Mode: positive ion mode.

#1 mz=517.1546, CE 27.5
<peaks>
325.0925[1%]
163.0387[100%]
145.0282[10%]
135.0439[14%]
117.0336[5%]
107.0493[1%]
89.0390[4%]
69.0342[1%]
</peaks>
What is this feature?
Ion formula C22H29O14+; adduct and structure open.
Annotated peaks: 163.0387 C9H7O3+; 145.0282 C9H5O2+; 135.0439 C8H7O2+; 117.0336 C8H5O+; 89.0390 C7H5+

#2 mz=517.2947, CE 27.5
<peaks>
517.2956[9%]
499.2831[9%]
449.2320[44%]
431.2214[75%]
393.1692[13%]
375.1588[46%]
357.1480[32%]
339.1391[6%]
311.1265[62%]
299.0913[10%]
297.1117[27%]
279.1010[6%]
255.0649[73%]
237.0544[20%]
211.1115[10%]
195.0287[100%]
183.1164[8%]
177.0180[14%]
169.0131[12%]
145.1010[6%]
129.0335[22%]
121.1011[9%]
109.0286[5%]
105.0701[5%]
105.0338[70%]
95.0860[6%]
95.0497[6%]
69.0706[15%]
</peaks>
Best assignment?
Best ion formula, uncertain: C33H41O5+.
Annotated peaks: 517.2956 precursor; 499.2831 C33H39O4+ (loss of H2O); 449.2320 C28H33O5+ (loss of C5H8); 431.2214 C28H31O4+ (loss of C5H10O); 393.1692 C24H25O5+; 375.1588 C24H23O4+; 357.1480 C24H21O3+; 299.0913 C17H15O5+; 297.1117 C18H17O4+; 279.1010 C18H15O3+; 255.0649 C15H11O4+; 237.0544 C15H9O3+; 211.1115 C15H15O+; 195.0287 C9H7O5+; 183.1164 C14H15+; 177.0180 C9H5O4+; 169.0131 C7H5O5+; 145.1010 C11H13+; 129.0335 C9H5O+; 121.1011 C9H13+; 109.0286 C6H5O2+; 105.0701 C8H9+; 105.0338 C7H5O+; 95.0860 C7H11+; 95.0497 C6H7O+; 69.0706 C5H9+

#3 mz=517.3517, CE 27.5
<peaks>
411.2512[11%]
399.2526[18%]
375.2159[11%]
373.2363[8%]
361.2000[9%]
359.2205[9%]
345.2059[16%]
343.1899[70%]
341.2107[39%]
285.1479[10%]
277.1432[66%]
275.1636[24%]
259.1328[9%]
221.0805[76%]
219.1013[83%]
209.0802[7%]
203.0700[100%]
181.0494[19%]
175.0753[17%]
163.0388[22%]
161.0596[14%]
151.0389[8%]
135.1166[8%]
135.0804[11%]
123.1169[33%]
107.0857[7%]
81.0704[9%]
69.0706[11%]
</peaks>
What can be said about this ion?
Best ion formula, uncertain: C31H49O6+.
Annotated peaks: 399.2526 C25H35O4+; 375.2159 C22H31O5+; 373.2363 C23H33O4+; 361.2000 C21H29O5+; 345.2059 C21H29O4+; 343.1899 C21H27O4+; 341.2107 C22H29O3+; 285.1479 C18H21O3+; 277.1432 C16H21O4+; 275.1636 C17H23O3+; 259.1328 C16H19O3+; 221.0805 C12H13O4+; 219.1013 C13H15O3+; 209.0802 C11H13O4+; 203.0700 C12H11O3+; 181.0494 C9H9O4+; 175.0753 C11H11O2+; 163.0388 C9H7O3+; 161.0596 C10H9O2+; 151.0389 C8H7O3+; 135.1166 C10H15+; 135.0804 C9H11O+; 123.1169 C9H15+; 107.0857 C8H11+; 81.0704 C6H9+; 69.0706 C5H9+

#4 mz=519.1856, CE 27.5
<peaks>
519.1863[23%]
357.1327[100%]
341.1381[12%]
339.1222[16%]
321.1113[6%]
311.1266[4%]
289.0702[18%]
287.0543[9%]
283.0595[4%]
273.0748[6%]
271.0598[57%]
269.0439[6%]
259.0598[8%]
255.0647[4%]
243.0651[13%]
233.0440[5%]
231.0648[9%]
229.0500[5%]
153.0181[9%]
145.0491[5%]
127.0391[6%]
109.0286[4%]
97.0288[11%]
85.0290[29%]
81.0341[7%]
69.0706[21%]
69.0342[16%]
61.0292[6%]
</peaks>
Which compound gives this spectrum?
Ion formula C26H31O11+; adduct and structure open.
Annotated peaks: 519.1863 precursor; 357.1327 C20H21O6+; 341.1381 C20H21O5+; 339.1222 C20H19O5+; 321.1113 C20H17O4+; 289.0702 C15H13O6+; 287.0543 C15H11O6+; 271.0598 C15H11O5+; 269.0439 C15H9O5+; 259.0598 C14H11O5+; 243.0651 C14H11O4+; 233.0440 C12H9O5+; 231.0648 C13H11O4+; 229.0500 C13H9O4+; 153.0181 C7H5O4+; 145.0491 C6H9O4+; 127.0391 C6H7O3+; 109.0286 C6H5O2+; 97.0288 C5H5O2+; 85.0290 C4H5O2+; 81.0341 C5H5O+; 69.0706 C5H9+; 69.0342 C4H5O+; 61.0292 C2H5O2+

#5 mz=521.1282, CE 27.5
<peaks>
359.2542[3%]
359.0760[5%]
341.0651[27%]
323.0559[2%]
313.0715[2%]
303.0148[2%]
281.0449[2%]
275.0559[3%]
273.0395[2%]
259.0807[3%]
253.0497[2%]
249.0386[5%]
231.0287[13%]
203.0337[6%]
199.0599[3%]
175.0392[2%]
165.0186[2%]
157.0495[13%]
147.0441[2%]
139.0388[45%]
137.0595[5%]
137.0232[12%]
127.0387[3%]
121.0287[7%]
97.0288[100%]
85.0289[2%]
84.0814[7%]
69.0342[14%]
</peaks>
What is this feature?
Ion C24H25O13+, likely [M+H]+ of C24H24O13; structure open.
Annotated peaks: 359.0760 C18H15O8+; 341.0651 C18H13O7+; 249.0386 C12H9O6+; 231.0287 C12H7O5+; 203.0337 C11H7O4+; 157.0495 C7H9O4+; 139.0388 C7H7O3+; 137.0595 C8H9O2+; 137.0232 C7H5O3+; 121.0287 C7H5O2+; 97.0288 C5H5O2+; 69.0342 C4H5O+

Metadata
Organism listed for the study: Hypericum longistylum
Instrument: Q Exactive
Data set: Reference metabolome of Hypericum longistylum, several tissues, redundant spectra removed
